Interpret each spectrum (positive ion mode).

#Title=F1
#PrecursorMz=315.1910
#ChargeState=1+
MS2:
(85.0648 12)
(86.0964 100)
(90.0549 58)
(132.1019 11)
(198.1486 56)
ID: Likely formula C15H26N2O5 ([M+H]+, ion C15H27N2O5+). Likely class: Carboxylic acids and derivatives. (p = 0.98). Retention time: 3.8 min.
Peak formulas, by exact mass: m/z 85.0648 C5H9O+; m/z 86.0964 C5H12N+; m/z 90.0549 C3H8NO2+; m/z 132.1019 C6H14NO2+; m/z 198.1486 C11H20NO2+

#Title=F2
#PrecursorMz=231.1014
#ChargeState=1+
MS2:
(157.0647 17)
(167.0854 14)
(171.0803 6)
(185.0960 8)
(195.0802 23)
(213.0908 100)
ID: The ion is C14H15O3+. (p = 1.00). Retention time: 3.8 min.
Peak formulas, by exact mass: m/z 157.0647 C11H9O+ (C3H6O2 lost); m/z 167.0854 C13H11+ (CH2O2 + H2O lost); m/z 171.0803 C12H11O+ (C2H4O2 lost); m/z 185.0960 C13H13O+ (CH2O2 lost); m/z 195.0802 C14H11O+ (2 H2O lost); m/z 213.0908 C14H13O2+ (H2O lost)

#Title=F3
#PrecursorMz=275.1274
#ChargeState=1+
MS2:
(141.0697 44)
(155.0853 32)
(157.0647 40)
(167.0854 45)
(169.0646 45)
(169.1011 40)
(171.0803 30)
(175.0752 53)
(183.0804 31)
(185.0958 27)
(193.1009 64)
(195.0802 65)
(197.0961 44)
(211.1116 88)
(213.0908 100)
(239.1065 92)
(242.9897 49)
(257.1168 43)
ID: The ion is C16H19O4+. (p = 1.00). Retention time: 3.8 min.
Peak formulas, by exact mass: m/z 141.0697 C11H9+; m/z 155.0853 C12H11+; m/z 157.0647 C11H9O+; m/z 167.0854 C13H11+; m/z 169.0646 C12H9O+; m/z 169.1011 C13H13+; m/z 171.0803 C12H11O+; m/z 175.0752 C11H11O2+; m/z 183.0804 C13H11O+ (C3H8O3 lost); m/z 185.0958 C13H13O+ (C3H6O3 lost); m/z 193.1009 C15H13+ (CH6O4 lost); m/z 195.0802 C14H11O+ (C2H8O3 lost); m/z 197.0961 C14H13O+ (C2H6O3 lost); m/z 211.1116 C15H15O+ (CH2O2 + H2O lost); m/z 213.0908 C14H13O2+ (C2H6O2 lost); m/z 239.1065 C16H15O2+ (2 H2O lost); m/z 257.1168 C16H17O3+ (H2O lost)

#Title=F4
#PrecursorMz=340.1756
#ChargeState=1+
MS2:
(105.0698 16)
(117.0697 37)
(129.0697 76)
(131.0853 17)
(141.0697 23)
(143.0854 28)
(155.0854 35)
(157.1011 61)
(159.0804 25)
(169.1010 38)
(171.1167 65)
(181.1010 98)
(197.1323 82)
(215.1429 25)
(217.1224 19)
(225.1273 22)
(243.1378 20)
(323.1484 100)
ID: Likely formula C17H22O6 ([M+NH4]+, ion C17H26NO6+). (p = 0.88). Retention time: 3.8 min.
Peak formulas, by exact mass: m/z 105.0698 C8H9+; m/z 117.0697 C9H9+; m/z 129.0697 C10H9+; m/z 131.0853 C10H11+; m/z 141.0697 C11H9+; m/z 143.0854 C11H11+; m/z 155.0854 C12H11+; m/z 157.1011 C12H13+; m/z 159.0804 C11H11O+; m/z 169.1010 C13H13+; m/z 171.1167 C13H15+; m/z 181.1010 C14H13+; m/z 197.1323 C15H17+; m/z 215.1429 C15H19O+; m/z 217.1224 C14H17O2+; m/z 225.1273 C16H17O+; m/z 243.1378 C16H19O2+ (CH7NO4 lost); m/z 323.1484 C17H23O6+ (NH3 lost)

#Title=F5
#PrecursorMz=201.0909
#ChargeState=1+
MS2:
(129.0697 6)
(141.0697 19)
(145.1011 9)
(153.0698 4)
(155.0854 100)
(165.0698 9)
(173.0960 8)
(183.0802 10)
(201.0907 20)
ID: The ion is C13H13O2+. (p = 1.00). Retention time: 3.8 min.
Peak formulas, by exact mass: m/z 129.0697 C10H9+ (C3H4O2 lost); m/z 141.0697 C11H9+ (C2H4O2 lost); m/z 145.1011 C11H13+ (C2O2 lost); m/z 153.0698 C12H9+ (CH4O2 lost); m/z 155.0854 C12H11+ (CH2O2 lost); m/z 165.0698 C13H9+ (2 H2O lost); m/z 173.0960 C12H13O+ (CO lost); m/z 183.0802 C13H11O+ (H2O lost); m/z 201.0907 C13H13O2+ precursor

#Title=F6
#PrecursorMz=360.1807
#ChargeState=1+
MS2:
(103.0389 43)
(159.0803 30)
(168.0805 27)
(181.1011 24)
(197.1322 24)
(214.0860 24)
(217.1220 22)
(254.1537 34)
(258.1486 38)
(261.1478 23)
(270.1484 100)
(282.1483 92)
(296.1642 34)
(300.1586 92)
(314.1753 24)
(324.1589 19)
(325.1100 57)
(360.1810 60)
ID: Likely formula C20H25NO5 ([M+H]+, ion C20H26NO5+). (p = 0.94). Retention time: 3.8 min.
Peak formulas, by exact mass: m/z 103.0389 C4H7O3+; m/z 159.0803 C11H11O+; m/z 168.0805 C12H10N+; m/z 181.1011 C14H13+; m/z 197.1322 C15H17+; m/z 214.0860 C13H12NO2+; m/z 217.1220 C14H17O2+; m/z 254.1537 C17H20NO+; m/z 258.1486 C16H20NO2+; m/z 261.1478 C16H21O3+ (C4H5NO2 lost); m/z 270.1484 C17H20NO2+ (C3H6O3 lost); m/z 282.1483 C18H20NO2+ (C2H6O3 lost); m/z 296.1642 C19H22NO2+ (CH2O2 + H2O lost); m/z 300.1586 C18H22NO3+ (C2H4O2 lost); m/z 314.1753 C19H24NO3+ (CH2O2 lost); m/z 324.1589 C20H22NO3+ (2 H2O lost); m/z 360.1810 C20H26NO5+ precursor

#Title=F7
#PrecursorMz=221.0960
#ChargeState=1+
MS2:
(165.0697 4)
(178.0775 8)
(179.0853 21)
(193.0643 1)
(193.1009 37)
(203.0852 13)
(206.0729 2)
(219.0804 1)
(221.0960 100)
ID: The ion is C16H13O+. (p = 1.00). Retention time: 3.8 min.
Peak formulas, by exact mass: m/z 165.0697 C13H9+ (C3H4O lost); m/z 178.0775 C14H10+•; m/z 179.0853 C14H11+ (C2H2O lost); m/z 193.1009 C15H13+ (CO lost); m/z 203.0852 C16H11+ (H2O lost); m/z 221.0960 C16H13O+ precursor

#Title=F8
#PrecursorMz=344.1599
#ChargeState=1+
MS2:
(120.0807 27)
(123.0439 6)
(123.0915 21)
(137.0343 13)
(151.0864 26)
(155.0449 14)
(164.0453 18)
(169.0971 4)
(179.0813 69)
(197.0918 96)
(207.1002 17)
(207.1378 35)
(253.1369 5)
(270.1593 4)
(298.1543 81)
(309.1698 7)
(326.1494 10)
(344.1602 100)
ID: Likely formula C18H21N3O4 ([M+H]+, ion C18H22N3O4+). Likely class: Carboxylic acids and derivatives. (p = 0.98). Retention time: 3.9 min.
Candidates for C18H21N3O4 [M+H]+, with the chance of each: CC(C)Cc1ncc(C(=O)NC(Cc2ccccc2)C(=O)O)[nH]c1=O (in silico), p=0.19; not listed, p=0.81
Peak formulas, by exact mass: m/z 120.0807 C8H10N+; m/z 123.0439 C7H7O2+; m/z 123.0915 C7H11N2+; m/z 137.0343 C6H5N2O2+; m/z 151.0864 C8H11N2O+; m/z 155.0449 C6H7N2O3+; m/z 164.0453 C7H6N3O2+; m/z 169.0971 C8H13N2O2+; m/z 179.0813 C9H11N2O2+; m/z 197.0918 C9H13N2O3+; m/z 207.1002 C10H13N3O2+•; m/z 207.1378 C13H19O2+; m/z 270.1593 C16H20N3O+ (C2H2O3 lost); m/z 298.1543 C17H20N3O2+ (CH2O2 lost); m/z 326.1494 C18H20N3O3+ (H2O lost); m/z 344.1602 C18H22N3O4+ precursor

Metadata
Sample origin: Pseudomonas
Instrument: Q Exactive
Fraction: 3
Study: Fractions Pseudomonas
